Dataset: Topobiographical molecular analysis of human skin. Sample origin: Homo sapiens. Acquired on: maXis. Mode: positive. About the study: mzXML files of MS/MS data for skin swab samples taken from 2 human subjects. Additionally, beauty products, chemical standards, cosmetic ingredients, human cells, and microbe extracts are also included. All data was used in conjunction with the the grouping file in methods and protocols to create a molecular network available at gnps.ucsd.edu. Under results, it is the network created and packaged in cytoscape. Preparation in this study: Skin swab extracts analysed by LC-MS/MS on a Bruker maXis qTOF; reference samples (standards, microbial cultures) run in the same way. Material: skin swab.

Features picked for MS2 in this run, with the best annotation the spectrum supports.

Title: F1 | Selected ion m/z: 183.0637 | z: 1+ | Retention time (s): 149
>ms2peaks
95.048: 1759 = C6H7O+ (loss of C3H4O3)
97.027: 957 = C5H5O2+ (loss of C4H6O2)
123.043: 10000 = C7H7O2+ (loss of C2H4O2)
124.047: 1266
125.021: 1142 = C6H5O3+ (loss of C3H6O)
125.055: 1173
137.098: 1266
140.046: 4229
141.959: 1266
142.117: 1142
155.069: 6943 = C8H11O3+ (loss of CO)
181.048: 1790
181.084: 1636
183.064: 4907 = C9H11O4+ (precursor)
Composition C9H11O4+; not identified further.
Ranked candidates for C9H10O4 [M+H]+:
  0.25 Syringaldehyde, COc1cc(C=O)cc(OC)c1O
  0.05 2-hydroxy-4,6-dimethoxybenzaldehyde, COc1cc(O)c(C=O)c(OC)c1
  0.70 not listed

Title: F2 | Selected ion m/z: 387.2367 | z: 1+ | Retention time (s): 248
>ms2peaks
109.098: 581
125.095: 968 = C8H13O+
127.076: 435 = C7H11O2+
143.106: 548 = C8H15O2+
144.111: 435
171.101: 1936 = C9H15O3+
189.110: 629 = C9H17O4+ (loss of C11H18O3)
227.127: 726 = C12H19O4+ (loss of C8H16O3)
228.123: 532
245.136: 629 = C12H21O5+ (loss of C8H14O2)
369.226: 629 = C20H33O6+ (loss of H2O)
385.213: 452
385.246: 597
387.235: 10000 = C20H35O7+ (precursor)
Composition C20H35O7+; not identified further. Another ion of the same compound would help confirm this.

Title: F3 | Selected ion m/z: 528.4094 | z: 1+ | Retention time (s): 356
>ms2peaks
133.085: 1412 = C6H13O3+
177.110: 3052 = C8H17O4+
221.134: 1025 = C17H17+
229.215: 3372 = C14H29O2+
265.161: 1549 = C12H25O6+
273.239: 1367 = C16H33O3+
362.125: 1093
371.227: 2050 = C16H35O9+ (loss of C10H23N)
423.327: 865 = C22H47O7+ (loss of C4H11NO2)
467.357: 1002 = C24H51O8+ (loss of C2H7NO)
511.382: 10000 = C26H55O9+ (loss of NH3)
512.386: 3076
513.392: 865
528.408: 9136 = C26H58NO9+ (precursor)
C26H58NO9+; most likely C26H54O9 as [M+NH4]+. No structure assigned. Likely class: Organooxygen compounds.
Ranked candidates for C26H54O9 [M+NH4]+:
  0.48 CCCCCCCCCCOCCOCCOCCOCCOCCOCCOCCOCCO
  0.05 CC(C)CCCCCCCOCCOCCOCCOCCOCCOCCOCCOCCO
  0.04 CCCCCC(CCC)COCCOCCOCCOCCOCCOCCOCCOCCO
  0.43 not listed

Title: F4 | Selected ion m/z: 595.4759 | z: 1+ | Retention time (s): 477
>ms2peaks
133.085: 7593
177.111: 5713
221.138: 3005
265.161: 3074 = C12H25O6+
269.283: 1422 = C18H37O+
283.175: 1124 = C12H27O7+
309.187: 1216
313.309: 3440 = C20H41O2+
314.310: 1284
327.197: 1560
357.335: 3303 = C22H45O3+
371.227: 6631 = C16H35O9+
372.222: 1537
595.476: 10000 = C32H67O9+ (precursor)
C32H67O9+; most likely C32H66O9 as [M+H]+. No structure assigned. Likely class: Organooxygen compounds.
Ranked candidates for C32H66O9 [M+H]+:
  0.34 CCCCCCCCCCCCCCCCOCCOCCOCCOCCOCCOCCOCCOCCO
  0.66 not listed

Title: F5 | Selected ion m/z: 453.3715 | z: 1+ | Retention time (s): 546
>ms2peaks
95.082: 1592
109.096: 1510
123.116: 1796 = C9H15+
137.130: 2571 = C10H17+
175.013: 2081
179.180: 2245 = C13H23+
191.178: 1919 = C14H23+
203.176: 3469 = C15H23+
243.205: 2285
273.187: 2367
303.222: 1674
393.350: 7510 = C29H45+ (loss of C2H4O2)
394.353: 3633
453.369: 10000 = C31H49O2+ (precursor)
Composition C31H49O2+; not identified further.
